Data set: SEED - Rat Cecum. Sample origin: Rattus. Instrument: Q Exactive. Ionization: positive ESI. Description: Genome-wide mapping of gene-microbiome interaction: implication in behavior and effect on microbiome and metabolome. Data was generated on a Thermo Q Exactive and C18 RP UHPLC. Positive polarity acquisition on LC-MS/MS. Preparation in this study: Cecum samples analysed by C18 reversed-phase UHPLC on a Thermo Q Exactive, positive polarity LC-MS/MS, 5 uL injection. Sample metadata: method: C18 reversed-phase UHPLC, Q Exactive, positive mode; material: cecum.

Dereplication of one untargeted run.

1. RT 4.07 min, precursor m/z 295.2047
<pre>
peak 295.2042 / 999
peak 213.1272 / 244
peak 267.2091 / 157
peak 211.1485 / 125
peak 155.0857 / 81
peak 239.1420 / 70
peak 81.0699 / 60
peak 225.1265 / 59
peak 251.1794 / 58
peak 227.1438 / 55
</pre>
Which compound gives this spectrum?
The ion is C21H27O+.
Peak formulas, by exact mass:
  81.0699 = C6H9+
  155.0857 = C12H11+
  211.1485 = C16H19+ (C5H8O lost)
  213.1272 = C15H17O+ (C6H10 lost)
  225.1265 = C16H17O+ (C5H10 lost)
  227.1438 = C16H19O+ (C5H8 lost)
  239.1420 = C17H19O+ (C4H8 lost)
  251.1794 = C19H23+ (C2H4O lost)
  267.2091 = C20H27+ (CO lost)
  295.2042 = precursor

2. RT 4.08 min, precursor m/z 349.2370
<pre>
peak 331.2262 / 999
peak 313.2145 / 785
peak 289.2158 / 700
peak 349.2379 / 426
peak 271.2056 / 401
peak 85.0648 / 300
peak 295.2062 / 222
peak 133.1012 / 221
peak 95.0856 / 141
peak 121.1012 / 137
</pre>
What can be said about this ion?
C21H33O4+; most likely C21H32O4 as [M+H]+. No structure assigned. Class: Steroids and steroid derivatives.
Possible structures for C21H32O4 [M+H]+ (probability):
  35% CC(=O)C1(O)CCC2C3CCC4CC(O)CCC4(C)C3C(=O)CC21C
  9% CC(=O)C1CCC2C3CCC4CC(O)C(O)CC4(C)C3C(=O)CC12C
  8% Alfadolone, CC12CC(=O)C3C(CCC4CC(O)CCC43C)C1CCC2C(=O)CO
  4% CC(=O)C1CCC2C3CCC4CC(=O)C(O)(O)CC4(C)C3CCC12C
  3% CC(=O)C1CCC2C3CCC4CC5(O)CCC4(C)C3(O5)C(O)CC12C
  41% none of these
Peak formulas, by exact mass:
  85.0648 = C5H9O+
  95.0856 = C7H11+
  121.1012 = C9H13+
  133.1012 = C10H13+
  271.2056 = C19H27O+ (C2H6O3 lost)
  289.2158 = C19H29O2+ (C2H4O2 lost)
  295.2062 = C21H27O+ (3 H2O lost)
  313.2145 = C21H29O2+ (2 H2O lost)
  331.2262 = C21H31O3+ (H2O lost)
  349.2379 = precursor

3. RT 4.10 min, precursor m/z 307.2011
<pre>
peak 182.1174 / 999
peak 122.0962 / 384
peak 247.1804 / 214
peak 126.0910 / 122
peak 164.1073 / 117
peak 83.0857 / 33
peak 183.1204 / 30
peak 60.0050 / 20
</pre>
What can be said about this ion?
Ion formula probably C17H27N2O3+.
Peak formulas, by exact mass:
  122.0962 = C8H12N+
  126.0910 = C7H12NO+
  164.1073 = C10H14NO+
  182.1174 = C10H16NO2+
  247.1804 = C15H23N2O+ (C2H4O2 lost)

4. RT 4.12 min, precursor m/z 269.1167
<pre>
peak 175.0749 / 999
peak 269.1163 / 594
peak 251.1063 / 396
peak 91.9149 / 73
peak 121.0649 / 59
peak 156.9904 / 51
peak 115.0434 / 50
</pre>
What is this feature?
The ion is C17H17O3+.
Possible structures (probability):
  29% Diphenolic acid, CC(CCC(=O)O)(c1ccc(O)cc1)c1ccc(O)cc1 as [M+H-H2O]+
  6% CC(=O)C(=Cc1ccc(O)cc1)Cc1ccc(O)cc1 as [M+H]+
  65% none of these
Peak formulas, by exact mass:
  121.0649 = C8H9O+
  175.0749 = C11H11O2+ (C6H6O lost)
  251.1063 = C17H15O2+ (H2O lost)
  269.1163 = precursor

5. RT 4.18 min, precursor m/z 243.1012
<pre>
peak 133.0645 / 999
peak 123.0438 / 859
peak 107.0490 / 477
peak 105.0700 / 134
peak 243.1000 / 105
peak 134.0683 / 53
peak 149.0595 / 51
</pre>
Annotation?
Putatively Equol (C15H14O3, [M+H]+): Oc1ccc(C2COc3cc(O)ccc3C2)cc1. Belongs to Phenylpropanoids and polyketides / Isoflavonoids.
Peak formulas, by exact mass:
  105.0700 = C8H9+
  107.0490 = C7H7O+ hydroxybenzyl
  123.0438 = C7H7O2+
  133.0645 = C9H9O+
  149.0595 = C9H9O2+ (C6H6O lost)
  243.1000 = precursor

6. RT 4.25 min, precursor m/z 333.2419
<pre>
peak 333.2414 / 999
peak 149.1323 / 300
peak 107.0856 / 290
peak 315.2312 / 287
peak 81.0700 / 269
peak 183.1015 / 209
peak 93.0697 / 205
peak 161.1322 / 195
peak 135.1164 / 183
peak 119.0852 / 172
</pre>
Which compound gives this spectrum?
The ion is C21H33O3+.
Peak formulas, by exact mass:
  81.0700 = C6H9+
  93.0697 = C7H9+
  107.0856 = C8H11+
  119.0852 = C9H11+
  135.1164 = C10H15+
  149.1323 = C11H17+
  161.1322 = C12H17+
  183.1015 = C10H15O3+
  315.2312 = C21H31O2+ (H2O lost)
  333.2414 = precursor

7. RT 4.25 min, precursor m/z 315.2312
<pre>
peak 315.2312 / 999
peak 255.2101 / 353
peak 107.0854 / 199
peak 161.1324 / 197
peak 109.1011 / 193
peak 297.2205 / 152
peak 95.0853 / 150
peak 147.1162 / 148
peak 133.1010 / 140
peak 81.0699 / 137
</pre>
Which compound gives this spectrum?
The ion is C21H31O2+.
Peak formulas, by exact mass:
  81.0699 = C6H9+
  95.0853 = C7H11+
  107.0854 = C8H11+
  109.1011 = C8H13+
  133.1010 = C10H13+
  147.1162 = C11H15+
  161.1324 = C12H17+
  255.2101 = C19H27+ (C2H4O2 lost)
  297.2205 = C21H29O+ (H2O lost)
  315.2312 = precursor

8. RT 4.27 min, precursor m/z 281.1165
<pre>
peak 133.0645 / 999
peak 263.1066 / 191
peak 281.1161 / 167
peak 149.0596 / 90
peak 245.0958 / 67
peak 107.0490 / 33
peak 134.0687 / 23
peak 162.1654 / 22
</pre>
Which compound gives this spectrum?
The ion is C18H17O3+. Class: Furanoid lignans.
Possible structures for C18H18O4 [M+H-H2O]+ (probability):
  30% Enterolactone, O=C1OCC(Cc2cccc(O)c2)C1Cc1cccc(O)c1
  70% none of these
Peak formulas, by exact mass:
  133.0645 = C9H9O+
  149.0596 = C9H9O2+
  245.0958 = C18H13O+ (2 H2O lost)
  263.1066 = C18H15O2+ (H2O lost)
  281.1161 = precursor

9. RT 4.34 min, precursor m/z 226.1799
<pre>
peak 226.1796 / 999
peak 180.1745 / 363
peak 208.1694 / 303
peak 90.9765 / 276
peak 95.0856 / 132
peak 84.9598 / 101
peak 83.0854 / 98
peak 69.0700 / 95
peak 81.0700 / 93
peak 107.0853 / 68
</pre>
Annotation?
The ion is C13H24NO2+.
Peak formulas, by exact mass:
  69.0700 = C5H9+
  81.0700 = C6H9+
  83.0854 = C6H11+
  95.0856 = C7H11+
  107.0853 = C8H11+
  180.1745 = C12H22N+ (CH2O2 lost)
  208.1694 = C13H22NO+ (H2O lost)
  226.1796 = precursor

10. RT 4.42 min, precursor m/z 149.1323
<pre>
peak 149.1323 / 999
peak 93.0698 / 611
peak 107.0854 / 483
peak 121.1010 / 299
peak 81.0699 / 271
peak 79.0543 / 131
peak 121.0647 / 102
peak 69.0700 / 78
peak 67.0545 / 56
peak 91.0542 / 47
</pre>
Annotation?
The ion is C11H17+.
Peak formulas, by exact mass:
  67.0545 = C5H7+ (C6H10 lost)
  69.0700 = C5H9+ (C6H8 lost)
  79.0543 = C6H7+ (C5H10 lost)
  81.0699 = C6H9+ (C5H8 lost)
  91.0542 = C7H7+ (C4H10 lost)
  93.0698 = C7H9+ (C4H8 lost)
  107.0854 = C8H11+ (C3H6 lost)
  121.1010 = C9H13+ (C2H4 lost)
  149.1323 = precursor

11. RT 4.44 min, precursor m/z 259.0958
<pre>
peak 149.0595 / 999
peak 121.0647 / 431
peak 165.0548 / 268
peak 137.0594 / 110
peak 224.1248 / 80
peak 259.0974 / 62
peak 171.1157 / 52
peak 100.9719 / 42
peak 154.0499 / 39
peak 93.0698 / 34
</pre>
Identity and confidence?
The ion is C15H15O4+. Class: Stilbenes.
Peak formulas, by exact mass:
  121.0647 = C8H9O+
  137.0594 = C8H9O2+
  149.0595 = C9H9O2+
  165.0548 = C9H9O3+ (C6H6O lost)
  171.1157 = C13H15+ (C2O4 lost)
  259.0974 = precursor

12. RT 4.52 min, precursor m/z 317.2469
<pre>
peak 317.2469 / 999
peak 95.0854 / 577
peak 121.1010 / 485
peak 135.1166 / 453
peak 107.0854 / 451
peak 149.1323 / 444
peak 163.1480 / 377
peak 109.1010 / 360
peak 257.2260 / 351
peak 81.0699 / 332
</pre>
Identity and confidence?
The ion is C21H33O2+.
Peak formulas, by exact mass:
  81.0699 = C6H9+
  95.0854 = C7H11+
  107.0854 = C8H11+
  109.1010 = C8H13+
  121.1010 = C9H13+
  135.1166 = C10H15+
  149.1323 = C11H17+
  163.1480 = C12H19+
  257.2260 = C19H29+ (C2H4O2 lost)
  317.2469 = precursor
